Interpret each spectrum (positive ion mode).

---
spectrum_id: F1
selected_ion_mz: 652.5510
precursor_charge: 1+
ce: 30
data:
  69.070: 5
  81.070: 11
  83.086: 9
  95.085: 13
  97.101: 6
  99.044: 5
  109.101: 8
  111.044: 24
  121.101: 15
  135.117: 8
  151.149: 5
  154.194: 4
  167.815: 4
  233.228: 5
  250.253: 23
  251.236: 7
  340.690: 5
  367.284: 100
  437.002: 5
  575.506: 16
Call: Ion formula C39H74NO6+; adduct and structure open. Likely class: Glycerolipids. Estimated probability 0.98. It comes off at 1031 s.
Peak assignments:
- 367.284: C22H39O4+
- 251.236: C17H31O+
- 250.253: C17H32N+
- 135.117: C10H15+
- 121.101: C9H13+
- 111.044: C6H7O2+
- 109.101: C8H13+
- 99.044: C5H7O2+
- 97.101: C7H13+
- 95.085: C7H11+
- 83.086: C6H11+
- 81.070: C6H9+
- 69.070: C5H9+

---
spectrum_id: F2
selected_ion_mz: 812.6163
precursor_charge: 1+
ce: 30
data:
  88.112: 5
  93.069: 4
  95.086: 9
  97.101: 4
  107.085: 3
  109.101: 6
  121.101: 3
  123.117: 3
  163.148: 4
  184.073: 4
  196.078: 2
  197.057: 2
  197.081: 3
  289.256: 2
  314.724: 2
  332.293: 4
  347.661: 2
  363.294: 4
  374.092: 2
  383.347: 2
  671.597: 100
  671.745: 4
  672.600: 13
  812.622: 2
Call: phosphatidylethanolamine; PE 41:3; C46H86NO8P; [M+H]+. Only the total of carbons and double bonds is known. It comes off at 1031 s.
Peak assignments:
- 812.622: C46H87NO8P+ precursor
- 671.597: C44H79O4+ loss of C2H8NO4P
- 332.293: C22H38NO+
- 163.148: C12H19+
- 109.101: C8H13+
- 95.086: C7H11+
- 88.112: C5H14N+

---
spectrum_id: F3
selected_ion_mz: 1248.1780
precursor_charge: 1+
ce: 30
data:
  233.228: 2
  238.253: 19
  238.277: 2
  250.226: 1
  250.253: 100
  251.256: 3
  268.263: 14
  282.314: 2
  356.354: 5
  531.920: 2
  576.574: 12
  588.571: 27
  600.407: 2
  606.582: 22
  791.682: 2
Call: Ion formula C78H155N2O8+; adduct and structure open. Estimated probability 0.96. It comes off at 1032 s.
Peak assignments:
- 268.263: C17H34NO+
- 250.253: C17H32N+
- 238.253: C16H32N+

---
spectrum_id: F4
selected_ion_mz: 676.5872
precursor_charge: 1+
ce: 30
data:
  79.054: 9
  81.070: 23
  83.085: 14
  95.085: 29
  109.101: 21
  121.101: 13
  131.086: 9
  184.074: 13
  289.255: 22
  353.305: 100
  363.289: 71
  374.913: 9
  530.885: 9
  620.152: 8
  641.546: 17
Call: diacylglycerol; DG 19:1_20:3; C42H74O5; [M+NH4]+. It comes off at 1033 s.
Peak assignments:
- 363.289: C23H39O3+
- 353.305: C22H41O3+
- 131.086: C10H11+
- 121.101: C9H13+
- 109.101: C8H13+
- 95.085: C7H11+
- 83.085: C6H11+
- 81.070: C6H9+
- 79.054: C6H7+

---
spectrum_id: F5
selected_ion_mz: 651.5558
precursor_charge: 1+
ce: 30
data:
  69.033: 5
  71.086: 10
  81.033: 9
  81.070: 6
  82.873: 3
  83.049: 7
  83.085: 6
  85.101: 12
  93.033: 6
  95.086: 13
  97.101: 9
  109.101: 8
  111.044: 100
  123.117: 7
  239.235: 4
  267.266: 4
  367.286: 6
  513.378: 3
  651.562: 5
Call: Ion formula C40H75O6+; adduct and structure open. Estimated probability 0.96. It comes off at 1034 s.
Peak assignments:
- 651.562: C40H75O6+ precursor
- 123.117: C9H15+
- 111.044: C6H7O2+
- 109.101: C8H13+
- 97.101: C7H13+
- 95.086: C7H11+
- 93.033: C6H5O+
- 85.101: C6H13+
- 83.085: C6H11+
- 83.049: C5H7O+
- 81.070: C6H9+
- 81.033: C5H5O+
- 71.086: C5H11+
- 69.033: C4H5O+

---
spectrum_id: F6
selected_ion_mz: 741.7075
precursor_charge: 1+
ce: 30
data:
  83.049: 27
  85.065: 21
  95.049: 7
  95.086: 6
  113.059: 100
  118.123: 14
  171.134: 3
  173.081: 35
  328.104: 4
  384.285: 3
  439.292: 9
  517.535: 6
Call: The ion is best explained as C45H93N2O5+. It comes off at 1036 s.
Peak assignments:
- 173.081: C8H13O4+
- 118.123: C6H16NO+
- 113.059: C6H9O2+
- 95.086: C7H11+
- 95.049: C6H7O+
- 85.065: C5H9O+
- 83.049: C5H7O+

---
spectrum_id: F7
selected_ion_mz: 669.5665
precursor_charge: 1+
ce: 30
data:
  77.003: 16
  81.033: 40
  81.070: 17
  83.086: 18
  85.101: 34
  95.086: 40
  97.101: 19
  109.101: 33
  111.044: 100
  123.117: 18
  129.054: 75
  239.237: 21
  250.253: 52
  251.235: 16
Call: Ion C40H77O7+, likely [M+H]+ of C40H76O7; structure open. Estimated probability 0.96. It comes off at 1039 s.
Peak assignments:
- 239.237: C16H31O+
- 129.054: C6H9O3+
- 123.117: C9H15+
- 111.044: C6H7O2+
- 109.101: C8H13+
- 97.101: C7H13+
- 95.086: C7H11+
- 85.101: C6H13+
- 83.086: C6H11+
- 81.070: C6H9+
- 81.033: C5H5O+

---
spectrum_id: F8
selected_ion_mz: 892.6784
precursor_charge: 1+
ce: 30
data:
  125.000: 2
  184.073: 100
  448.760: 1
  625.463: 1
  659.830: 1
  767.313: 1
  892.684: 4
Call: Level 3: PC 44:5 | C52H94NO8P | [M+H]+. It comes off at 1045 s.
Peak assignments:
- 892.684: C52H95NO8P+ precursor
- 184.073: C5H15NO4P+

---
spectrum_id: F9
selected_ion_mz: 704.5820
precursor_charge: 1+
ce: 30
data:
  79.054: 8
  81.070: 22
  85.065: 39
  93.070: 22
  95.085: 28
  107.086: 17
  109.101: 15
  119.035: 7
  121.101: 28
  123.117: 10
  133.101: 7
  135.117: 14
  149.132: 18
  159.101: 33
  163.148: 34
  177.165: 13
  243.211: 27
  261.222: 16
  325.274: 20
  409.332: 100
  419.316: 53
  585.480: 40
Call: Ion formula probably C43H78NO6+. It comes off at 1047 s.
Peak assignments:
- 409.332: C25H45O4+
- 261.222: C18H29O+
- 243.211: C18H27+
- 163.148: C12H19+
- 159.101: C8H15O3+
- 149.132: C11H17+
- 135.117: C10H15+
- 133.101: C10H13+
- 123.117: C9H15+
- 121.101: C9H13+
- 109.101: C8H13+
- 107.086: C8H11+
- 95.085: C7H11+
- 93.070: C7H9+
- 85.065: C5H9O+
- 81.070: C6H9+
- 79.054: C6H7+

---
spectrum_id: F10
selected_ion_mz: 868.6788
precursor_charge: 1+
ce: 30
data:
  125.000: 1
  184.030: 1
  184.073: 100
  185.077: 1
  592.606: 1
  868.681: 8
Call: Fragments are those of a phosphatidylcholine. Mass fits PC 42:3, C50H94NO8P, as [M+H]+. It comes off at 1048 s.
Peak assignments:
- 868.681: C50H95NO8P+ precursor
- 184.073: C5H15NO4P+

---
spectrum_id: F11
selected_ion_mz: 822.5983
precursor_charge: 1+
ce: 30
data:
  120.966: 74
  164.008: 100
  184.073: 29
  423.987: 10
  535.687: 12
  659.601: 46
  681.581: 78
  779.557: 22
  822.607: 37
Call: Ion formula C45H86NNaO8P+; adduct and structure open. Likely class: Glycerophospholipids. Estimated probability 0.92. It comes off at 1051 s.
Peak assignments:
- 164.008: C2H8NNaO4P+

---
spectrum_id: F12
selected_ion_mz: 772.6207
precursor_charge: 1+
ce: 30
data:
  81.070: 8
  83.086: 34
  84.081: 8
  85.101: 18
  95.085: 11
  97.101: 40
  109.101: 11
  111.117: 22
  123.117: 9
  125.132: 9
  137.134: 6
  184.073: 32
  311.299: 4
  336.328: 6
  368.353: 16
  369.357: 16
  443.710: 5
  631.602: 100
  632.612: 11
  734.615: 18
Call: Ion formula C44H87NO7P+; adduct and structure open. Estimated probability 0.97. It comes off at 1052 s.
Peak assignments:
- 631.602: C42H79O3+ loss of C2H8NO4P
- 368.353: C23H46NO2+
- 184.073: C5H15NO4P+
- 125.132: C9H17+
- 123.117: C9H15+
- 111.117: C8H15+
- 109.101: C8H13+
- 97.101: C7H13+
- 95.085: C7H11+
- 85.101: C6H13+
- 84.081: C5H10N+
- 83.086: C6H11+
- 81.070: C6H9+

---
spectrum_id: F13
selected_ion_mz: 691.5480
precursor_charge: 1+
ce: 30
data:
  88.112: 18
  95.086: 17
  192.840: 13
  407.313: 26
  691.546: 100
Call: Ion C40H76NaO7+, likely [M+Na]+ of C40H76O7; structure open. This ion alone may not settle the call. Estimated probability 0.92. It comes off at 1056 s.
Peak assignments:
- 691.546: C40H76NaO7+ precursor
- 407.313: C23H44NaO4+
- 95.086: C7H11+

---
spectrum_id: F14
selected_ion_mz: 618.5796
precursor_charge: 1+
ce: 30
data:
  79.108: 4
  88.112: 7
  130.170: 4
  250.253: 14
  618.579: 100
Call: [M+Na]+ of Cer 38:0;O2, C38H77NO3. This ion alone may not settle the call. Estimated probability 0.93. It comes off at 1060 s.
Peak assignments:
- 618.579: C38H77NNaO3+ precursor
- 250.253: C17H32N+
- 88.112: C5H14N+

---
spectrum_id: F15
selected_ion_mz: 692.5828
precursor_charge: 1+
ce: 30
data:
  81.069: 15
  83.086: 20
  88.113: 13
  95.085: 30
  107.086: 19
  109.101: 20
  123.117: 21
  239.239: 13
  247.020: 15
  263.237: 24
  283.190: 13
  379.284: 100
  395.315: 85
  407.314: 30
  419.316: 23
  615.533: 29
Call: Ion formula C42H78NO6+; adduct and structure open. Likely class: Glycerolipids. Estimated probability 0.92. It comes off at 1065 s.
Peak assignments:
- 615.533: C40H71O4+ loss of C2H7NO2
- 419.316: C26H43O4+
- 407.314: C25H43O4+
- 395.315: C24H43O4+
- 379.284: C23H39O4+
- 283.190: C16H27O4+
- 263.237: C18H31O+
- 123.117: C9H15+
- 109.101: C8H13+
- 107.086: C8H11+
- 95.085: C7H11+
- 83.086: C6H11+
- 81.069: C6H9+

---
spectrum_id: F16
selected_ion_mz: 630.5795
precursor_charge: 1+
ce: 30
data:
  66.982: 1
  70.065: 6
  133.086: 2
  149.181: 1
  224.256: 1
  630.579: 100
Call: [M+Na]+ of Cer 39:1;O2, C39H77NO3. This ion alone may not settle the call. Estimated probability 0.92. It comes off at 1070 s.
Peak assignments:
- 630.579: C39H77NNaO3+ precursor
- 70.065: C4H8N+

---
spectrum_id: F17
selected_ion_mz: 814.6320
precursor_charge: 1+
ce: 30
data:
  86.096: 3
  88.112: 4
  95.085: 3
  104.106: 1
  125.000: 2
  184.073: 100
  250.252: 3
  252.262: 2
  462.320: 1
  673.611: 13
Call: Ion formula C46H89NO8P+; adduct and structure open. Likely class: Glycerophospholipids. Estimated probability 0.97. It comes off at 1074 s.
Peak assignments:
- 673.611: C44H81O4+ loss of C2H8NO4P
- 184.073: C5H15NO4P+

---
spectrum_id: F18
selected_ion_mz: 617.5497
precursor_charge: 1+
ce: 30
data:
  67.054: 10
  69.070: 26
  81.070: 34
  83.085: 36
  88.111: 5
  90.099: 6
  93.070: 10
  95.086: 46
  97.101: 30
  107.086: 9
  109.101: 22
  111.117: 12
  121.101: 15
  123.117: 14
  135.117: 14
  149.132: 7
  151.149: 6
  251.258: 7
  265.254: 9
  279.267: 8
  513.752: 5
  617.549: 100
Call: Ion formula C40H73O4+; adduct and structure open. Estimated probability 0.99. It comes off at 1076 s.
Peak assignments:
- 617.549: C40H73O4+ precursor
- 279.267: C19H35O+
- 151.149: C11H19+
- 149.132: C11H17+
- 135.117: C10H15+
- 123.117: C9H15+
- 121.101: C9H13+
- 111.117: C8H15+
- 109.101: C8H13+
- 107.086: C8H11+
- 97.101: C7H13+
- 95.086: C7H11+
- 93.070: C7H9+
- 83.085: C6H11+
- 81.070: C6H9+
- 69.070: C5H9+
- 67.054: C5H7+

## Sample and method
Source: Caenorhabditis elegans
Instrument: Thermo Orbitrap ID-X Tribrid
Medium: NGM plates with OP50, 51 mM NaCl
Method: positive mode lipidomics, C18
Genotype: wild type
Time: day 1 adult
Material: whole worms (day 1 adults)
Sample metadata: sample source: C.Elegans tissue
Data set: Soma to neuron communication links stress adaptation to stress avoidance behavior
